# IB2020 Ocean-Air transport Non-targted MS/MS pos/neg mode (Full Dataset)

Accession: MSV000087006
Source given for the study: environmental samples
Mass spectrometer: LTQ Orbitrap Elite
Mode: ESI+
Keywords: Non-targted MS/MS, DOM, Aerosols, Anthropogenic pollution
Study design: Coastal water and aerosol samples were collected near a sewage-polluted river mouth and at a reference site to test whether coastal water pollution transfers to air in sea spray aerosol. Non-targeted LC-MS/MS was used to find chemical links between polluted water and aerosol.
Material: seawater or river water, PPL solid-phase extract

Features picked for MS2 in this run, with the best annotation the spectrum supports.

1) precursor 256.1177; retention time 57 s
103.0383[8][C4H7O3+] 119.0481[1] 121.0641[3] 136.0750[100][C8H10NO+] 137.0589[3] 165.0540[2] 182.0797[1] 211.0948[2] 238.1055[4]
Ion C12H18NO5+, likely [M+H]+ of C12H17NO5; structure open.
Ranked candidates for C12H17NO5 [M+H]+: NC(Cc1ccc(O)cc1)C(=O)OCC(O)CO: 0.26; 1,2-dihydroxypropyl 2-amino-3-(3-hydroxyphenyl)propanoate, CC(O)C(O)OC(=O)C(N)Cc1cccc(O)c1: 0.04; NC(Cc1ccc(O)cc1)C(=O)OC(CO)CO (in silico): 0.04; none of these: 0.66

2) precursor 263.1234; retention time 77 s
60.0441[9][C2H6NO+] 116.0701[10][C5H10NO2+] 144.0651[28][C6H10NO3+] 154.0495[6][C7H8NO3+] 158.0807[8][C7H12NO3+] 171.0759[6][C7H11N2O3+ (C3H8O3 lost)] 176.0913[100][C7H14NO4+ (C3H5NO2 lost)] 184.0600[8][C8H10NO4+ (C2H9NO2 lost)] 203.1022[24][C8H15N2O4+ (C2H4O2 lost)] 231.0967[8][C9H15N2O5+ (CH4O lost)]
Ion C10H19N2O6+, likely [M+H]+ of C10H18N2O6; structure open. Likely class: Carboxylic acids and derivatives.
Ranked candidates for C10H18N2O6 [M+H]+: COC(=O)CCC(NC(=O)C(N)CO)C(=O)OC (in silico): 0.16; none of these: 0.84

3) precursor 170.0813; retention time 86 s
110.0592[11][C6H8NO+ (C2H4O2 lost)] 111.0432[9][C6H7O2+ (C2H5NO lost)] 124.0747[4][C7H10NO+ (CH2O2 lost)] 128.0699[29][C6H10NO2+ (C2H2O lost)] 138.0542[33][C7H8NO2+ (CH4O lost)] 146.9727[8] 152.0698[13][C8H10NO2+ (H2O lost)] 156.0652[8][C7H10NO3+ (CH2 lost)] 164.9834[4] 170.0804[100][C8H12NO3+ (precursor)]
Composition C8H12NO3+; not identified further.

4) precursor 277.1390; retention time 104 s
74.0595[11][C3H8NO+] 84.0438[4][C4H6NO+] 116.0700[7][C5H10NO2+] 144.0649[20][C6H10NO3+] 158.0804[5][C7H12NO3+] 176.0910[100][C7H14NO4+] 184.0597[7][C8H10NO4+ (C3H11NO2 lost)] 217.1174[11][C9H17N2O4+ (C2H4O2 lost)] 259.1063[10] 259.1288[4]
Ion C11H21N2O6+, likely [M+H]+ of C11H20N2O6; structure open. Likely class: Carboxylic acids and derivatives.
Ranked candidates for C11H20N2O6 [M+H]+: COC(=O)CCC(NC(=O)C(N)C(C)O)C(=O)OC (in silico): 0.13; none of these: 0.87

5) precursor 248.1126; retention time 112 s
129.0540[10][C6H9O3+] 132.0647[10][C5H10NO3+] 142.0492[13][C6H8NO3+] 157.0487[27][C7H9O4+ (C3H9NO2 lost)] 174.0753[45][C7H12NO4+ (C3H6O2 lost)] 175.0593[22][C7H11O5+ (C3H7NO lost)] 189.0749[23][C8H13O5+ (C2H5NO lost)] 206.1013[19][C8H16NO5+ (C2H2O lost)] 216.0856[100][C9H14NO5+ (CH4O lost)] 248.1092[18][C10H18NO6+ (precursor)]
Ion C10H18NO6+, likely [M+H]+ of C10H17NO6; structure open.

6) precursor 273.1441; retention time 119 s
70.0645[75][C4H8N+] 116.0699[5][C5H10NO2+] 144.0647[12][C6H10NO3+] 158.0803[3] 176.0908[100][C7H14NO4+ (C5H7NO lost)] 203.0461[4] 213.1224[7][C10H17N2O3+ (C2H4O2 lost)] 231.1325[4][C10H19N2O4+ (C2H2O lost)] 241.1174[4][C11H17N2O4+ (CH4O lost)] 273.1434[41][C12H21N2O5+ (precursor)]
Ion C12H21N2O5+, likely [M+H]+ of C12H20N2O5; structure open. Likely class: Carboxylic acids and derivatives.
Ranked candidates for C12H20N2O5 [M+H]+: COC(=O)CCC(NC(=O)C1CCCN1)C(=O)OC (in silico): 0.19; 2-[[(2S)-pyrrolidine-2-carbonyl]amino]heptanedioic acid, O=C(O)CCCCC(NC(=O)C1CCCN1)C(=O)O: 0.04; none of these: 0.77

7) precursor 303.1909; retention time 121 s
70.0646[100][C4H8N+] 86.0957[13][C5H12N+] 183.1483[64][C10H19N2O+] 188.1272[9][C9H18NO3+] 206.1377[47][C9H20NO4+ (C5H7NO lost)] 211.1431[11][C11H19N2O2+ (C3H8O3 lost)] 216.1218[10][C10H18NO4+ (C4H9NO lost)] 257.0939[6] 285.1795[26][C14H25N2O4+ (H2O lost)] 303.1908[68][C14H27N2O5+ (precursor)]
Ion C14H27N2O5+, likely [M+H]+ of C14H26N2O5; structure open.
Ranked candidates for C14H26N2O5 [M+H]+: CCC(C)C(NC(=O)C1CCCN1)C(=O)OCC(O)CO (in silico): 0.16; none of these: 0.84

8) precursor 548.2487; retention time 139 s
101.0704[51][C4H9N2O+] 129.0653[30][C5H9N2O2+] 146.0918[30][C5H12N3O2+] 164.0734[33][C6H14NO2S+] 211.1182[40][C9H15N4O2+] 239.1131[100][C10H15N4O3+] 240.0971[94] 257.1237[42][C10H17N4O4+] 274.1211[78] 275.1050[62]
Ion C21H38N7O8S+, likely [M+H]+ of C21H37N7O8S; structure open.
Ranked candidates for C21H37N7O8S [M+H]+: COC(=O)C(CCSC)NC(=O)C(CCC(N)=O)NC(=O)C(CCC(N)=O)NC(=O)C(N)CCC(N)=O (in silico): 0.21; none of these: 0.79

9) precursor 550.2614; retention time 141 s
84.0438[26][C4H6NO+] 101.0703[55][C4H9N2O+] 129.0652[30][C5H9N2O2+] 146.0918[30][C5H12N3O2+] 211.1181[35][C9H15N4O2+] 239.1128[91][C10H15N4O3+] 240.0968[100][C10H14N3O4+] 257.1232[40][C10H17N4O4+] 276.1333[55][C14H18N3O3+] 277.1174[58]
Ion C24H36N7O8+, likely [M+H]+ of C24H35N7O8; structure open. Likely class: Polypeptides.
Ranked candidates for C24H35N7O8 [M+H]+: NC(=O)CCC(N)C(=O)NC(CCC(N)=O)C(=O)NC(CCC(N)=O)C(=O)NC(Cc1ccccc1)C(=O)O (in silico): 0.17; CC(NC(=O)CN)C(=O)NC(CCC(N)=O)C(=O)NC(CCC(N)=O)C(=O)NC(Cc1ccccc1)C(=O)O (in silico): 0.03; none of these: 0.80

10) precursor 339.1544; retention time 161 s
275.1000[3] 289.1172[3][C15H17N2O4+ (CH6O2 lost)] 293.1144[2] 293.1464[2] 303.1309[2] 307.1274[22][C15H19N2O5+ (CH4O lost)] 321.1062[4] 321.1430[25][C16H21N2O5+ (H2O lost)] 322.1258[2][C16H20NO6+ (NH3 lost)] 339.1526[100][C16H23N2O6+ (precursor)]
Composition C16H23N2O6+; not identified further. This ion alone may not settle the call.

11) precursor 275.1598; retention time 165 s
84.0439[13][C4H6NO+] 86.0959[100][C5H12N+] 132.1014[81][C6H14NO2+] 144.0649[36][C6H10NO3+] 162.0754[52][C6H12NO4+] 198.1117[13][C10H16NO3+ (C2H7NO2 lost)] 233.1279[26] 243.0760[14] 257.1286[20] 258.1325[26][C12H20NO5+ (NH3 lost)]
Ion C12H23N2O5+, likely [M+H]+ of C12H22N2O5; structure open.
Ranked candidates for C12H22N2O5 [M+H]+: COC(=O)C(N)CCC(=O)NC(CC(C)C)C(=O)O (in silico): 0.08; CCC(C)C(NC(=O)CCC(N)C(=O)OC)C(=O)O (in silico): 0.03; none of these: 0.89

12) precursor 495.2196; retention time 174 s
89.0591[69][C4H9O2+] 124.9992[100][C2H6O4P+] 133.0852[55][C6H13O3+] 169.0253[67][C4H10O5P+] 177.1113[10][C8H17O4+] 213.0513[19][C6H14O6P+] 216.0796[12] 257.0774[16][C8H18O7P+] 301.1034[12][C10H22O8P+] 375.1966[8]
Ion C18H40O13P+, likely [M+H]+ of C18H39O13P; structure open.
Ranked candidates for C18H39O13P [M+H]+: O=P(O)(O)OCCOCCOCCOCCOCCOCCOCCOCCOCCO (in silico): 0.19; tris[2-[2-(2-hydroxyethoxy)ethoxy]ethyl] phosphate, O=P(OCCOCCOCCO)(OCCOCCOCCO)OCCOCCOCCO: 0.05; none of these: 0.76

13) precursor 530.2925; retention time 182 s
84.0438[25][C4H6NO+] 101.0704[52][C4H9N2O+] 129.0653[27][C5H9N2O2+] 146.0919[30][C5H12N3O2+] 211.1183[35][C9H15N4O2+] 239.1132[100][C10H15N4O3+] 240.0972[96] 256.1648[72][C12H22N3O3+] 257.1228[45][C10H17N4O4+] 257.1480[67][C12H21N2O4+]
Ion C22H40N7O8+, likely [M+H]+ of C22H39N7O8; structure open.

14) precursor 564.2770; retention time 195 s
101.0703[51][C4H9N2O+] 129.0652[31][C5H9N2O2+] 180.1012[40][C10H14NO2+] 211.1183[36][C9H15N4O2+] 239.1130[100][C10H15N4O3+] 240.0971[86] 257.1236[39][C10H17N4O4+] 290.1487[70][C15H20N3O3+] 291.1329[73] 367.1709[29][C15H23N6O5+]
Ion C25H38N7O8+, likely [M+H]+ of C25H37N7O8; structure open. Likely class: Polypeptides.
Ranked candidates for C25H37N7O8 [M+H]+: COC(=O)C(Cc1ccccc1)NC(=O)C(CCC(N)=O)NC(=O)C(CCC(N)=O)NC(=O)C(N)CCC(N)=O (in silico): 0.21; none of these: 0.79

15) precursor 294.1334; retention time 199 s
220.0954[3][C12H14NO3+ (C3H6O2 lost)] 234.1097[3] 248.0907[3][C13H14NO4+ (C2H6O lost)] 248.1270[6][C14H18NO3+ (CH2O2 lost)] 262.1061[58][C14H16NO4+ (CH4O lost)] 266.1375[14][C14H20NO4+ (CO lost)] 276.0848[4] 276.1216[27][C15H18NO4+ (H2O lost)] 276.1602[4] 294.1314[100][C15H20NO5+ (precursor)]
Ion C15H20NO5+, likely [M+H]+ of C15H19NO5; structure open.

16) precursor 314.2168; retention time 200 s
59.0488[17][C3H7O+] 89.0593[50][C4H9O2+] 103.0749[100][C5H11O2+] 133.0855[72][C6H13O3+] 147.1012[40][C7H15O3+] 177.1116[20] 264.0845[9] 282.0957[14] 296.1107[13] 297.1901[35][C13H29O7+ (NH3 lost)]
Ion C13H32NO7+, likely [M+NH4]+ of C13H28O7; structure open.
Ranked candidates for C13H28O7 [M+NH4]+: hexaethylene glycol monomethyl ether, COCCOCCOCCOCCOCCOCCO: 0.46; none of these: 0.54

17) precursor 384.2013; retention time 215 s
117.0540[20][C5H9O3+] 157.0489[3] 178.0849[1] 192.1011[3][C11H14NO2+] 195.1015[1] 220.0961[2] 252.1219[68][C13H18NO4+] 268.1535[2] 310.1637[3] 384.2004[100][C19H30NO7+ (precursor)]
Composition C19H30NO7+; not identified further.

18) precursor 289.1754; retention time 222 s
84.0439[10][C4H6NO+] 86.0959[54][C5H12N+] 116.0701[3] 144.0650[20][C6H10NO3+] 146.1170[100][C7H16NO2+] 147.1205[5] 212.1274[13][C11H18NO3+ (C2H7NO2 lost)] 257.1277[5] 272.1483[20][C13H22NO5+ (NH3 lost)] 273.1515[3]
Ion C13H25N2O5+, likely [M+H]+ of C13H24N2O5; structure open.
Ranked candidates for C13H24N2O5 [M+H]+: COC(=O)C(N)CCC(=O)NC(CC(C)C)C(=O)OC (in silico): 0.13; none of these: 0.87

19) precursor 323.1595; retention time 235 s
120.0801[32][C8H10N+] 144.0644[5][C6H10NO3+] 180.1010[37][C10H14NO2+] 249.0877[6] 291.0971[6] 291.1329[10][C15H19N2O4+ (CH4O lost)] 305.1120[7] 305.1476[11][C16H21N2O4+ (H2O lost)] 306.1319[8][C16H20NO5+ (NH3 lost)] 323.1592[100][C16H23N2O5+ (precursor)]
Ion C16H23N2O5+, likely [M+H]+ of C16H22N2O5; structure open.

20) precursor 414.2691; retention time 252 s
87.0432[18][C4H7O2+] 89.0591[100][C4H9O2+] 131.0696[13][C6H11O3+] 133.0852[96][C6H13O3+] 177.1108[22][C8H17O4+] 226.1418[12][C12H20NO3+] 340.1705[12] 364.1348[14] 396.1550[14] 396.1942[12]
Composition C18H40NO9+; not identified further.
Ranked candidates: C=COCCOCCOCCOCCOCCOCCOCCOCCO as [M+NH4]+: 0.45; NCCOCCOCCOCCOCCOCCOCCOCCOCCO as [M+H]+: 0.21; CCCC(=O)OCCOCCOCCOCCOCCOCCOCCO as [M+NH4]+: 0.04; none of these: 0.30

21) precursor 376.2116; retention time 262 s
206.1158[2][C12H16NO2+] 316.1180[1] 330.1686[1][C19H24NO4+ (C2H6O lost)] 332.2193[1][C20H30NO3+ (CO2 lost)] 344.1121[1] 344.1493[1] 358.1637[1] 358.1992[2][C21H28NO4+ (H2O lost)] 376.2091[100][C21H30NO5+ (precursor)]
Composition C21H30NO5+; not identified further.

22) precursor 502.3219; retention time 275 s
87.0435[25][C4H7O2+] 89.0591[100][C4H9O2+] 107.0695[9][C4H11O3+] 117.0908[4][C6H13O2+] 130.0863[5] 131.0695[11][C6H11O3+] 133.0852[87][C6H13O3+] 175.0966[6][C8H15O4+] 177.1110[21][C8H17O4+] 470.1466[4]
Composition C22H48NO11+; not identified further.
Ranked candidates: NCCOCCOCCOCCOCCOCCOCCOCCOCCOCCOCCO as [M+H]+: 0.14; C=COCCOCCOCCOCCOCCOCCOCCOCCOCCOCCO as [M+NH4]+: 0.14; 1,4,7,10,13,16,19,22,25,28,31-undecaoxacyclotritriacontane, C1COCCOCCOCCOCCOCCOCCOCCOCCOCCOCCO1 as [M+NH4]+: 0.06; CC(C)(C)OC(=O)COCCOCCOCCOCCOCCOCCOCCOCCO as [M+NH4]+: 0.03; none of these: 0.63

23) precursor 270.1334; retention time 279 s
136.0753[1] 178.0483[2] 193.0859[2] 196.0961[100][C10H14NO3+ (C3H6O2 lost)] 206.0803[2] 210.1120[5][C11H16NO3+ (C2H4O2 lost)] 221.0798[2] 238.0723[3] 238.1065[12][C12H16NO4+ (CH4O lost)] 270.1301[20][C13H20NO5+ (precursor)]
Composition C13H20NO5+; not identified further.

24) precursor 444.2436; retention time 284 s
59.0494[2] 117.0540[100][C5H9O3+] 161.0801[12][C7H13O4+] 357.4312[1] 384.1549[2] 400.2221[1] 426.1623[1]
Ion C18H38NO11+, likely [M+NH4]+ of C18H34O11; structure open.
Ranked candidates for C18H34O11 [M+NH4]+: COC(=O)COCCOCCOCCOCCOCCOCCOCC(=O)OC: 0.46; O=C(O)CCOCCOCCOCCOCCOCCOCCOCCC(=O)O: 0.05; none of these: 0.49

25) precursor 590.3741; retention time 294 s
87.0434[31][C4H7O2+] 89.0591[100][C4H9O2+] 107.0692[6][C4H11O3+] 124.9989[10] 131.0689[7][C6H11O3+] 133.0853[79][C6H13O3+] 169.0252[6] 175.0958[7][C8H15O4+] 177.1107[11][C8H17O4+] 572.3414[4]
Ion C26H56NO13+, likely [M+NH4]+ of C26H52O13; structure open.
Ranked candidates: CC(C)(C)OC(=O)COCCOCCOCCOCCOCCOCCOCCOCCOCCOCCO as [M+NH4]+: 0.19; NCCOCCOCCOCCOCCOCCOCCOCCOCCOCCOCCOCCOCCO as [M+H]+: 0.07; CCOCCOCCOCCOCCOCCOCCOCCOCCOCCOCCOCCC(=O)OC as [M+NH4]+: 0.05; OCCOCCOCCOCCOCCOCCNCCOCCOCCOCCOCCOCCOCCO as [M+H]+: 0.04; C1COCCOCCOCCOCCOCCOCCOCCOCCOCCOCCOCCOCCO1 as [M+NH4]+: 0.04; none of these: 0.61

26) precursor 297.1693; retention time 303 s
117.0541[100][C5H9O3+] 139.0748[6][C8H11O2+] 163.1113[4] 167.0697[43][C9H11O3+] 177.1269[6][C12H17O+] 195.1373[90][C12H19O2+] 205.1218[4][C13H17O2+ (C3H8O3 lost)] 223.1319[17][C13H19O3+ (C3H6O2 lost)] 241.1060[12][C12H17O5+ (C4H8 lost)] 297.1700[43][C16H25O5+ (precursor)]
Best ion formula, uncertain: C16H25O5+.

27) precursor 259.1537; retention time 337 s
97.1006[35][C7H13+] 107.0850[15][C8H11+] 125.0955[100][C8H13O+] 135.0799[17][C9H11O+] 153.0904[20][C9H13O2+] 157.1218[11][C9H17O2+] 171.1009[24][C9H15O3+ (C4H8O2 lost)] 189.1115[58][C9H17O4+ (C4H6O lost)] 203.1271[60][C10H19O4+ (C3H4O lost)] 259.1522[64][C13H23O5+ (precursor)]
Ion C13H23O5+, likely [M+H]+ of C13H22O5; structure open.

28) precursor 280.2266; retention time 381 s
58.0648[1] 98.0959[11][C6H12N+] 116.1064[35][C6H14NO+] 205.1579[1] 210.1485[1] 248.0912[1] 262.2157[4][C17H28NO+ (H2O lost)] 280.2261[100][C17H30NO2+ (precursor)]
Ion C17H30NO2+, likely [M+H]+ of C17H29NO2; structure open.

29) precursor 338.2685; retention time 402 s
98.0957[1][C6H12N+] 116.1061[1][C6H14NO+] 129.0692[1][C10H9+] 156.1373[5][C9H18NO+] 174.1480[24][C9H20NO2+] 320.2568[16][C20H34NO2+ (H2O lost)] 338.2672[100][C20H36NO3+ (precursor)]
Composition C20H36NO3+; not identified further.

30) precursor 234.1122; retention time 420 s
135.0798[41][C9H11O+ (C4H5NO2 lost)] 147.0797[20][C10H11O+ (C3H5NO2 lost)] 161.0954[34][C11H13O+ (C2H3NO2 lost)] 173.0954[100][C12H13O+ (CH3NO2 lost)] 190.0405[33] 198.0458[17] 214.0404[29] 218.0354[14] 222.0456[42] 234.1088[80][C13H16NO3+ (precursor)]
Composition C13H16NO3+; not identified further. Likely class: Phenol ethers.
